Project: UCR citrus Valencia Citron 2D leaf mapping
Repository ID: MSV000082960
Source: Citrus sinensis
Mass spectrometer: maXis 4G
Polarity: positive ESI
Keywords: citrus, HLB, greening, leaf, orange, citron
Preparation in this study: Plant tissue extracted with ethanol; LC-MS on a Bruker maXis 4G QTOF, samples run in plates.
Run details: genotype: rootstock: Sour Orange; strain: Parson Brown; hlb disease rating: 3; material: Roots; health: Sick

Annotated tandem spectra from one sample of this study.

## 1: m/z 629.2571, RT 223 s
strong (>30%): 525.246 526.249 629.253 [precursor]
medium (5-30%): 465.222 481.260 483.237 497.252 [C29H37O7+ (loss of C2H5NaO5)] 539.262 567.255 [C30H40NaO9+ (loss of CH2O3)] 608.235 608.743 609.242 609.275 610.235
weak (<5%): 161.129 405.212 425.236 [C19H37O10+] 471.220 484.236 527.258 578.232 617.748
Ion C31H42NaO12+, likely [M+Na]+ of C31H42O12; structure open. Confidence 0.91.

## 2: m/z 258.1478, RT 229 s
strong (>30%): 183.068 [C12H9NO+•] 226.122 [C15H16NO+ (loss of CH4O)] 258.147 [precursor]
medium (5-30%): 174.053 [C10H8NO2+ (loss of C6H12)] 184.073 [C12H10NO+ (loss of C4H10O)] 189.078 210.091 [C14H12NO+ (loss of C2H8O)] 211.098 227.126 229.047
weak (<5%): 196.075 [C13H10NO+ (loss of C3H10O)] 197.080 205.051 217.086 226.075 243.058 252.951
Ion C16H20NO2+, likely [M+H]+ of C16H19NO2; structure open. Confidence 0.72.

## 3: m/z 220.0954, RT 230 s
strong (>30%): 159.067 [C10H9NO+•] 220.095 [precursor]
medium (5-30%): 176.070 [C10H10NO2+ (loss of C2H4O)] 187.061 [C11H9NO2+•] 205.072 [C11H11NO3+•]
weak (<5%): 130.063 [C9H8N+ (loss of C3H6O3)] 131.071 [C6H11O3+ (loss of C6H3N)] 158.059 [C10H8NO+ (loss of C2H6O2)] 160.072 162.053 [C9H8NO2+ (loss of C3H6O)] 177.071 186.052 190.049 [C10H8NO3+ (loss of C2H6)] 204.063 [C11H10NO3+ (loss of CH4)]
Ion formula C12H14NO3+; adduct and structure open. Confidence 1.00.

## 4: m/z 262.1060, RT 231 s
strong (>30%): 203.069 [C12H11O3+ (loss of C2H5NO)] 245.079 [C14H13O4+ (loss of NH3)]
medium (5-30%): 187.035 227.068 [C14H11O3+ (loss of H2O + NH3)] 230.055 246.082
weak (<5%): 145.064 160.049 188.041 212.042 247.084
Ion formula C14H16NO4+; adduct and structure open. Confidence 1.00.

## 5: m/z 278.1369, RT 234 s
strong (>30%): 243.100 [C15H15O3+ (loss of H2O + NH3)]
medium (5-30%): 131.049 [C9H7O+ (loss of C6H13NO3)] 159.043 [C10H7O2+ (loss of C5H13NO2)] 175.038 [C10H7O3+ (loss of C5H13NO)] 187.043 189.054 [C11H9O3+ (loss of C4H11NO)] 201.051 201.164 219.172 221.039 244.101
weak (<5%): 117.068 159.120 173.058 186.998 213.053 213.089 266.943
Ion C15H20NO4+, likely [M+NH4]+ of C15H16O4; structure open. Likely class: Coumarins and derivatives. Confidence 0.96.

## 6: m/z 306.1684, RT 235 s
strong (>30%): 243.100 [C15H15O3+ (loss of C2H9NO)]
medium (5-30%): 131.045 189.053 [C11H9O3+ (loss of C6H15NO)] 191.021 244.105 259.104 306.169 [precursor]
weak (<5%): 81.072 116.078 123.120 159.003 201.066 245.068 251.102 255.071 261.039 262.998 264.137 273.111 281.111 282.088 292.095
Ion formula C17H24NO4+; adduct and structure open. Confidence 0.97.

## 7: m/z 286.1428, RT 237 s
strong (>30%): 156.080 [C11H10N+ (loss of C6H10O3)] 198.090 [C13H12NO+ (loss of C4H8O2)] 268.131 [C17H18NO2+ (loss of H2O)]
medium (5-30%): 81.033 [C5H5O+] 157.082 170.095 [C12H12N+ (loss of C5H8O3)] 180.079 [C13H10N+ (loss of C4H10O3)] 181.087 [C13H11N+•] 186.094 199.092 238.119 240.136 [C16H18NO+ (loss of CH2O2)] 269.136 286.147
weak (<5%): 144.075 154.062 155.069 167.076 168.084 195.096 226.085 [C14H12NO2+ (loss of C3H8O)] 226.121
Ion C17H20NO3+, likely [M+H]+ of C17H19NO3; structure open. Confidence 0.79.

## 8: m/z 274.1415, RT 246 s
strong (>30%): 256.131 [C16H18NO2+ (loss of H2O)]
medium (5-30%): 172.074 [C11H10NO+ (loss of C5H10O2)] 188.072 224.103 225.112 226.084 [C14H12NO2+ (loss of C2H8O)] 226.128 227.091 [C14H13NO2+•] 257.139
weak (<5%): 176.066 182.094 [C13H12N+ (loss of C3H8O3)] 183.067 196.076 202.087 210.090 211.059 212.064 226.059 234.952 238.126 241.103 249.925
Ion C16H20NO3+, likely [M+H]+ of C16H19NO3; structure open. Likely class: Quinolines and derivatives. Confidence 0.95.
Possible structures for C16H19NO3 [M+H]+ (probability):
- COc1c(C=CC(C)(C)O)c(=O)n(C)c2ccccc12: 45%
- something else: 55%

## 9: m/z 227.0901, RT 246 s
strong (>30%): 227.089 [precursor]
medium (5-30%): 194.056 [C10H10O4+•] 197.042 [C9H9O5+ (loss of C2H6)] 209.079 [C11H13O4+ (loss of H2O)] 212.066 [C10H12O5+•]
weak (<5%): 148.055 149.058 [C9H9O2+ (loss of C2H6O3)] 151.034 169.048 [C8H9O4+ (loss of C3H6O)] 170.053 174.983 175.041 176.044 [C10H8O3+•] 177.053 [C10H9O3+ (loss of CH6O2)] 178.058 179.031 181.083 183.087 184.969 185.080 [C9H13O4+ (loss of C2H2O)] 210.078 214.064
Ion C11H15O5+, likely [M+H]+ of C11H14O5; structure open. Likely class: Organooxygen compounds. Confidence 0.96.

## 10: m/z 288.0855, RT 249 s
strong (>30%): 273.062 [C14H11NO5+•] 288.086 [precursor]
medium (5-30%): 216.063 [C12H10NO3+ (loss of C3H4O2)] 230.043 [C12H8NO4+ (loss of C3H6O)] 274.066
weak (<5%): 184.041 255.049
Ion C15H14NO5+, likely [M+H]+ of C15H13NO5; structure open. Confidence 0.98.

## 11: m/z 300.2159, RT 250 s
strong (>30%): 128.070 [C6H10NO2+ (loss of C10H20O2)] 188.091 [C8H14NO4+ (loss of C8H16)] 300.217 [precursor]
medium (5-30%): 105.032 [C7H5O+ (loss of C9H25NO3)] 142.085 [C7H12NO2+ (loss of C9H18O2)] 254.213
weak (<5%): 213.007 249.028 272.992 273.021
Ion C16H30NO4+, likely [M+H]+ of C16H29NO4; structure open. Likely class: Carboxylic acids and derivatives. Confidence 0.94.
Possible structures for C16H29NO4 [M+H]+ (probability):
- 4-(2-ethylhexoxy)-4-oxo-2-pyrrolidin-1-ylbutanoic acid, CCCCC(CC)COC(=O)CC(C(=O)O)N1CCCC1: 22%
- CCCCC(CC)COC(=O)CCN1CCCC1C(=O)O (in silico): 8%
- something else: 70%

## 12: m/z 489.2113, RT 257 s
strong (>30%): 489.212 [precursor]
medium (5-30%): 95.012 [C5H3O2+] 133.064 [C9H9O+] 161.060 [C10H9O2+] 337.179 [C22H25O3+ (loss of C4H8O6)] 369.170 [C22H25O5+ (loss of C4H8O4)] 409.199 [C25H29O5+ (loss of CH4O4)] 425.197 427.207 [C25H31O6+ (loss of CH2O3)] 443.205 [C25H31O7+ (loss of CH2O2)] 445.224 453.194 471.198 [C26H31O8+ (loss of H2O)] 472.204 [C26H32O8+•]
weak (<5%): 95.048 [C6H7O+] 183.080 [C13H11O+] 319.170 347.165 [C16H27O8+ (loss of C10H6O)] 365.178 393.170 [C24H25O5+ (loss of C2H8O4)] 435.181 444.208
Ion C26H33O9+, likely [M+H]+ of C26H32O9; structure open. Confidence 0.94.

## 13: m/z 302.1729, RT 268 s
strong (>30%): 214.120 [C14H16NO+ (loss of C4H8O2)] 284.161 [C18H22NO2+ (loss of H2O)] 302.172 [precursor]
medium (5-30%): 142.063 180.081 181.087 [C13H11N+•] 182.088 196.112 [C14H14N+ (loss of C4H10O3)] 212.105 [C14H14NO+ (loss of C4H10O2)] 215.124 230.116 [C14H16NO2+ (loss of C4H8O)] 242.116 [C15H16NO2+ (loss of C3H8O)] 256.168 [C17H22NO+ (loss of CH2O2)] 285.168
weak (<5%): 115.052 168.081 169.089 184.107 198.125 224.107 243.118 266.153 [C18H20NO+ (loss of 2 H2O)]
Ion formula C18H24NO3+; adduct and structure open. Likely class: Indoles and derivatives. Confidence 1.00.

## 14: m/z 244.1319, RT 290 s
strong (>30%): 188.070 [C11H10NO2+ (loss of C4H8)] 244.131 [precursor]
medium (5-30%): 134.059 [C8H8NO+ (loss of C7H10O)] 189.072
weak (<5%): 160.074
Ion C15H18NO2+, likely [M+H]+ of C15H17NO2; structure open. Confidence 0.99.
Possible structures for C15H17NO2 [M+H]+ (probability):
- Cn1c(=O)c2c(c3ccccc31)OC(C)(C)CC2: 20%
- something else: 80%

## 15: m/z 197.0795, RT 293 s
strong (>30%): 197.079 [precursor]
medium (5-30%): 151.075 [C9H11O2+ (loss of CH2O2)] 174.971 179.069 [C10H11O3+ (loss of H2O)]
weak (<5%): 120.055 123.078 124.997 135.042 138.063 147.047 152.079 156.069 156.959 157.096 163.049 164.050 165.074 167.070 [C9H11O3+ (loss of CH2O)] 180.071 182.052 185.109 192.019
Ion C10H13O4+, likely [M+H]+ of C10H12O4; structure open. Confidence 0.91.
Possible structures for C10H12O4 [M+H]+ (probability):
- Xanthoxylin, COc1cc(O)c(C(C)=O)c(OC)c1: 25%
- 2',6'-Dimethoxy-4'-hydroxyacetophenone, COc1cc(O)cc(OC)c1C(C)=O: 6%
- something else: 69%

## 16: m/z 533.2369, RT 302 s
strong (>30%): 533.236 [precursor]
medium (5-30%): 161.059 [C10H9O2+] 229.109 243.101 [C15H15O3+] 249.107 367.188 [C23H27O4+ (loss of C5H10O6)] 369.204 [C23H29O4+ (loss of C5H8O6)] 370.213 [C23H30O4+•] 393.206 [C25H29O4+ (loss of C3H8O6)] 395.185 [C24H27O5+ (loss of C4H10O5)] 411.210 413.199 414.198 [C24H30O6+•] 419.184 [C26H27O5+ (loss of C2H10O5)] 429.230 431.206 [C24H31O7+ (loss of C4H6O3)] 437.197 455.204 [C26H31O7+ (loss of C2H6O3)] 456.210 [C26H32O7+•] 473.216 [C26H33O8+ (loss of C2H4O2)] 515.225 [C28H35O9+ (loss of H2O)] 516.225
Ion C28H37O10+, likely [M+H]+ of C28H36O10; structure open. Confidence 0.95.
Possible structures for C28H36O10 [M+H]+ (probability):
- Nomilinic acid, CC(=O)OC(CC(=O)O)C1(C)C(C(C)(C)O)CC(=O)C2(C)C1CCC1(C)C(c3ccoc3)OC(=O)C3OC312: 23%
- CC(=O)OC(C)(C)C1C(=O)CC2(C)C(CCC3(C)C(c4ccoc4)OC(=O)C4OC432)C1(C)C(O)CC(=O)O: 7%
- something else: 70%

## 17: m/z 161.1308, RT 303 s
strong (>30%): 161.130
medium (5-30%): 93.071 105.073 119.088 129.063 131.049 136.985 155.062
Not annotated.

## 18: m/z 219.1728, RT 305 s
strong (>30%): 159.115 [C12H15+ (loss of C3H8O)] 219.174 [precursor]
medium (5-30%): 95.085 [C7H11+ (loss of C8H12O)] 105.070 [C8H9+ (loss of C7H14O)] 109.100 [C8H13+ (loss of C7H10O)] 111.081 119.084 [C9H11+ (loss of C6H12O)] 123.118 124.121 133.102 135.114 136.922 145.100 [C11H13+ (loss of C4H10O)] 150.005 161.124 163.112 [C11H15O+ (loss of C4H8)] 173.130 [C13H17+ (loss of C2H6O)] 185.045 192.181 195.059 200.058 201.162 [C15H21+ (loss of H2O)]
Ion formula C15H23O+; adduct and structure open. Confidence 1.00.
Possible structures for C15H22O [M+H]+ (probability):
- Solavetivone, C=C(C)C1CCC2(C1)C(C)=CC(=O)CC2C: 7%
- alpha-Cyperone, C=C(C)C1CCC2(C)CCC(=O)C(C)=C2C1: 4%
- something else: 89%

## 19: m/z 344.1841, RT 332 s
strong (>30%): 242.117 [C15H16NO2+ (loss of C5H10O2)] 344.186 [precursor]
medium (5-30%): 188.069 [C11H10NO2+ (loss of C9H16O2)] 200.073 224.106 [C15H14NO+ (loss of C5H12O3)] 243.120 260.124
weak (<5%): 146.062 162.054 [C9H8NO2+ (loss of C11H18O2)] 279.127 339.032
Ion formula C20H26NO4+; adduct and structure open. Likely class: Quinolines and derivatives. Confidence 1.00.

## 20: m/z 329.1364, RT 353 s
strong (>30%): 227.068 [C14H11O3+ (loss of C5H10O2)] 245.079 [C14H13O4+ (loss of C5H8O)] 329.137 [precursor]
medium (5-30%): 85.064 [C5H9O+] 175.037 [C10H7O3+ (loss of C9H14O2)] 228.074 246.082 325.099
weak (<5%): 217.085 327.155
Ion formula C19H21O5+; adduct and structure open. Likely class: Coumarins and derivatives. Confidence 1.00.
